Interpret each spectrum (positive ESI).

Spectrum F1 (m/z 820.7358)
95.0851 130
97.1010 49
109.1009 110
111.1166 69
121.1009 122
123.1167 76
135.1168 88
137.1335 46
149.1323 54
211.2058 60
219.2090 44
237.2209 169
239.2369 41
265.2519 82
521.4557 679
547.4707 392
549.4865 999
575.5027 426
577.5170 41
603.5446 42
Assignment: Level 3: TG 48:2 | C51H94O6 | [M+NH4]+. RT = 27.0 min.
Peaks:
  95.0851 C7H11+
  97.1010 C7H13+
  109.1009 C8H13+
  111.1166 C8H15+
  121.1009 C9H13+
  123.1167 C9H15+
  135.1168 C10H15+
  149.1323 C11H17+
  211.2058 C14H27O+
  237.2209 C16H29O+
  239.2369 C16H31O+
  265.2519 C18H33O+
  521.4557 C33H61O4+
  547.4707 C35H63O4+
  549.4865 C35H65O4+
  575.5027 C37H67O4+
  577.5170 C37H69O4+

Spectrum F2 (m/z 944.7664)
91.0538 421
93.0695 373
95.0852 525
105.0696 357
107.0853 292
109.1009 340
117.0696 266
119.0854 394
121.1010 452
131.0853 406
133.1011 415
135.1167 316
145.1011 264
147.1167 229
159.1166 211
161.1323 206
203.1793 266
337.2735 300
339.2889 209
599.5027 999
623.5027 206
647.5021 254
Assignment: [M+NH4]+ of TG 58:10, C61H98O6 (rule-based lipid annotation). Only the total of carbons and double bonds is known. RT = 26.5 min.
Peaks:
  91.0538 C7H7+
  93.0695 C7H9+
  95.0852 C7H11+
  105.0696 C8H9+
  107.0853 C8H11+
  109.1009 C8H13+
  117.0696 C9H9+
  119.0854 C9H11+
  121.1010 C9H13+
  131.0853 C10H11+
  133.1011 C10H13+
  135.1167 C10H15+
  145.1011 C11H13+
  147.1167 C11H15+
  159.1166 C12H15+
  161.1323 C12H17+
  203.1793 C15H23+
  337.2735 C21H37O3+
  339.2889 C21H39O3+
  599.5027 C39H67O4+
  623.5027 C41H67O4+
  647.5021 C43H67O4+

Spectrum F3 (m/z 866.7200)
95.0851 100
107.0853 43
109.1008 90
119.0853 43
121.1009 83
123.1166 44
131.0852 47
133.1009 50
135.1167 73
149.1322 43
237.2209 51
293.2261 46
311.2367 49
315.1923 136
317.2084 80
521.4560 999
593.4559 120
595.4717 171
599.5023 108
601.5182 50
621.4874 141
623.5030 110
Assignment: Level 3: TG 52:7 | C55H92O6 | [M+NH4]+. RT = 26.3 min.
Peaks:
  95.0851 C7H11+
  107.0853 C8H11+
  109.1008 C8H13+
  119.0853 C9H11+
  121.1009 C9H13+
  123.1166 C9H15+
  131.0852 C10H11+
  133.1009 C10H13+
  135.1167 C10H15+
  149.1322 C11H17+
  237.2209 C16H29O+
  293.2261 C22H29+
  311.2367 C22H31O+
  521.4560 C33H61O4+
  593.4559 C39H61O4+
  595.4717 C39H63O4+
  599.5023 C39H67O4+
  601.5182 C39H69O4+
  621.4874 C41H65O4+
  623.5030 C41H67O4+

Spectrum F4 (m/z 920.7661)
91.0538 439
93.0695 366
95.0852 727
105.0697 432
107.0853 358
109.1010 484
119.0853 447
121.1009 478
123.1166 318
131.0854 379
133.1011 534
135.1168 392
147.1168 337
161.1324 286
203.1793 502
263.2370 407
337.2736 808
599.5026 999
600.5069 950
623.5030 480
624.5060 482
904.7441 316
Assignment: Lipid: TG 56:8 (C59H98O6, [M+NH4]+). RT = 26.6 min.
Peaks:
  91.0538 C7H7+
  93.0695 C7H9+
  95.0852 C7H11+
  105.0697 C8H9+
  107.0853 C8H11+
  109.1010 C8H13+
  119.0853 C9H11+
  121.1009 C9H13+
  123.1166 C9H15+
  131.0854 C10H11+
  133.1011 C10H13+
  135.1168 C10H15+
  147.1168 C11H15+
  161.1324 C12H17+
  203.1793 C15H23+
  263.2370 C18H31O+
  337.2736 C21H37O3+
  599.5026 C39H67O4+
  623.5030 C41H67O4+

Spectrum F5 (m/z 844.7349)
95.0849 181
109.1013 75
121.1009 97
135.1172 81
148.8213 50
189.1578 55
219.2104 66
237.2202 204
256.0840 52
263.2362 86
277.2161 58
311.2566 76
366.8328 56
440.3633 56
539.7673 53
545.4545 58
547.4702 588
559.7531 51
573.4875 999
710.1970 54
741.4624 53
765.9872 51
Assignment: [M+NH4]+ of TG 50:4, C53H94O6 (rule-based lipid annotation). RT = 26.6 min.
Peaks:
  95.0849 C7H11+
  109.1013 C8H13+
  121.1009 C9H13+
  135.1172 C10H15+
  219.2104 C16H27+
  237.2202 C16H29O+
  263.2362 C18H31O+
  277.2161 C18H29O2+
  311.2566 C19H35O3+
  545.4545 C35H61O4+
  547.4702 C35H63O4+
  573.4875 C37H65O4+

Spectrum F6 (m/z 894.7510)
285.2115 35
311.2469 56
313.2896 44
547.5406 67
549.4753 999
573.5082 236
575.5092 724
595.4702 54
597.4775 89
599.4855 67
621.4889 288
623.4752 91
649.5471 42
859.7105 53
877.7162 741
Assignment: The ion is C57H100NO6+. Confidence 1.00. RT = 26.7 min.
Peaks:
  313.2896 C23H37+
  549.4753 C34H63NO4+•
  573.5082 C34H69O6+
  595.4702 C39H63O4+
  621.4889 C41H65O4+

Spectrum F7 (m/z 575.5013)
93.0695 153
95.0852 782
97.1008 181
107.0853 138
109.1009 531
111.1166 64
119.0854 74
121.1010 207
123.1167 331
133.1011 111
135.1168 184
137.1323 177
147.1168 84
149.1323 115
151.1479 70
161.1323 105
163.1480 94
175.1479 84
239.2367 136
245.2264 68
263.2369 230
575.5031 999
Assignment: The ion is C37H67O4+. Likely class: Glycerolipids. Confidence 0.99. RT = 26.9 min.
Peaks:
  93.0695 C7H9+
  95.0852 C7H11+
  97.1008 C7H13+
  107.0853 C8H11+
  109.1009 C8H13+
  111.1166 C8H15+
  119.0854 C9H11+
  121.1010 C9H13+
  123.1167 C9H15+
  133.1011 C10H13+
  135.1168 C10H15+
  137.1323 C10H17+
  147.1168 C11H15+
  149.1323 C11H17+
  151.1479 C11H19+
  161.1323 C12H17+
  163.1480 C12H19+
  175.1479 C13H19+
  239.2367 C16H31O+
  245.2264 C18H29+
  263.2369 C18H31O+
  575.5031 precursor

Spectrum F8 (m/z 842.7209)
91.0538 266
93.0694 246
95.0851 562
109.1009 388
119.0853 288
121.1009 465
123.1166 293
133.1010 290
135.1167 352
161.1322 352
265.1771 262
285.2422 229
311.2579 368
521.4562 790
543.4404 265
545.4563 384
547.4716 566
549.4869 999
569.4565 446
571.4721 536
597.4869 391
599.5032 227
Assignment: triacylglycerol; TG 50:5; C53H92O6; [M+NH4]+. RT = 26.4 min.
Peaks:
  91.0538 C7H7+
  93.0694 C7H9+
  95.0851 C7H11+
  109.1009 C8H13+
  119.0853 C9H11+
  121.1009 C9H13+
  123.1166 C9H15+
  133.1010 C10H13+
  135.1167 C10H15+
  161.1322 C12H17+
  285.2422 C17H33O3+
  311.2579 C19H35O3+
  521.4562 C33H61O4+
  543.4404 C35H59O4+
  545.4563 C35H61O4+
  547.4716 C35H63O4+
  549.4869 C35H65O4+
  569.4565 C37H61O4+
  571.4721 C37H63O4+
  597.4869 C39H65O4+
  599.5032 C39H67O4+

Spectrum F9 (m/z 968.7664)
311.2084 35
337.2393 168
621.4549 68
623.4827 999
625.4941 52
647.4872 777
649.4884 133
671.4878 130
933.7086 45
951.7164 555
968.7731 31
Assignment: The ion is C63H102NO6+. Confidence 0.92. RT = 26.3 min.
Peaks:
  337.2393 C23H31NO+•
  623.4827 C44H63O2+
  625.4941 C44H65O2+
  647.4872 C42H65NO4+•
  671.4878 C44H65NO4+•
  968.7731 precursor

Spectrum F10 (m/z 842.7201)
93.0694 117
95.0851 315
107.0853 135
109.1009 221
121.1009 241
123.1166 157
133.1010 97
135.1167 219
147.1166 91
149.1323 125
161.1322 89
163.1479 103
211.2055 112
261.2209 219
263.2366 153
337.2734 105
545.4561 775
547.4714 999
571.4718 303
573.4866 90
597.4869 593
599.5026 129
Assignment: [M+NH4]+ of TG 50:5, C53H92O6 (rule-based lipid annotation). RT = 26.3 min.
Peaks:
  93.0694 C7H9+
  95.0851 C7H11+
  107.0853 C8H11+
  109.1009 C8H13+
  121.1009 C9H13+
  123.1166 C9H15+
  133.1010 C10H13+
  135.1167 C10H15+
  147.1166 C11H15+
  149.1323 C11H17+
  161.1322 C12H17+
  163.1479 C12H19+
  211.2055 C14H27O+
  261.2209 C18H29O+
  263.2366 C18H31O+
  337.2734 C21H37O3+
  545.4561 C35H61O4+
  547.4714 C35H63O4+
  571.4718 C37H63O4+
  573.4866 C37H65O4+
  597.4869 C39H65O4+
  599.5026 C39H67O4+

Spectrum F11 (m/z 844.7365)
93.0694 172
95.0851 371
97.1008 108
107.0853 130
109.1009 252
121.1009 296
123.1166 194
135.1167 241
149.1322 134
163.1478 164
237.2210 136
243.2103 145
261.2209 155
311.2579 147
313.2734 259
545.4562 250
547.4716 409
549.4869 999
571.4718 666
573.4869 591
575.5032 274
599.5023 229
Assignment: triacylglycerol; TG 50:4; C53H94O6; [M+NH4]+. RT = 26.9 min.
Peaks:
  93.0694 C7H9+
  95.0851 C7H11+
  97.1008 C7H13+
  107.0853 C8H11+
  109.1009 C8H13+
  121.1009 C9H13+
  123.1166 C9H15+
  135.1167 C10H15+
  149.1322 C11H17+
  163.1478 C12H19+
  237.2210 C16H29O+
  243.2103 C18H27+
  261.2209 C18H29O+
  311.2579 C19H35O3+
  313.2734 C19H37O3+
  545.4562 C35H61O4+
  547.4716 C35H63O4+
  549.4869 C35H65O4+
  571.4718 C37H63O4+
  573.4869 C37H65O4+
  575.5032 C37H67O4+
  599.5023 C39H67O4+

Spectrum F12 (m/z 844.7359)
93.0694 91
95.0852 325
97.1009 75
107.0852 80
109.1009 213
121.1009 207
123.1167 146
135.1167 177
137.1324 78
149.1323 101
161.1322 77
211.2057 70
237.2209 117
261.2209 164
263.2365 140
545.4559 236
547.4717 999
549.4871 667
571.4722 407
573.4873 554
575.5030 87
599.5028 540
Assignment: triacylglycerol; TG 50:4; C53H94O6; [M+NH4]+. RT = 26.7 min.
Peaks:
  93.0694 C7H9+
  95.0852 C7H11+
  97.1009 C7H13+
  107.0852 C8H11+
  109.1009 C8H13+
  121.1009 C9H13+
  123.1167 C9H15+
  135.1167 C10H15+
  137.1324 C10H17+
  149.1323 C11H17+
  161.1322 C12H17+
  211.2057 C14H27O+
  237.2209 C16H29O+
  261.2209 C18H29O+
  263.2365 C18H31O+
  545.4559 C35H61O4+
  547.4717 C35H63O4+
  549.4871 C35H65O4+
  571.4722 C37H63O4+
  573.4873 C37H65O4+
  575.5030 C37H67O4+
  599.5028 C39H67O4+

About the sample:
Organism: Homo sapiens
MS platform: LTQ Velos ETD
Study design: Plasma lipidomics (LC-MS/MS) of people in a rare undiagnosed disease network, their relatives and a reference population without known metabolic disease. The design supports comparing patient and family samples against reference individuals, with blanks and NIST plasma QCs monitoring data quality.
Method: LC-MS/MS lipidomics positive mode
Material: blood plasma
Clinical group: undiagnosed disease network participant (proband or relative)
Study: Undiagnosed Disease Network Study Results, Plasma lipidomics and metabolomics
